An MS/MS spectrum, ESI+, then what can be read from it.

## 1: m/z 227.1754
strong (>30%): 100.1122 [C6H14N+] 227.1756 [C12H23N2O2+ (precursor)]
medium (5-30%): 86.0965 [C5H12N+] 90.9767 121.1015 [C9H13+] 123.0806 [C8H11O+] 155.1180 [C8H15N2O+ (loss of C4H8O)] 163.9403 183.1136 [C9H15N2O2+ (loss of C3H8)] 209.1650 [C12H21N2O+ (loss of H2O)]
Interpretation: The ion is C12H23N2O2+. Estimated probability 0.99. Retention time: 1.2 min.

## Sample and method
Species: Mus musculus
Mass spectrometer: Q Exactive
Study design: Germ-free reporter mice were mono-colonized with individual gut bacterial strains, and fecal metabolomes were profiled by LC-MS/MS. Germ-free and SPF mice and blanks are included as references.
Material: feces
Treatment: mono-colonized with Bacteroides thetatiotaomicron
Project: Mono-Colonized GF Reporter Mice
MassIVE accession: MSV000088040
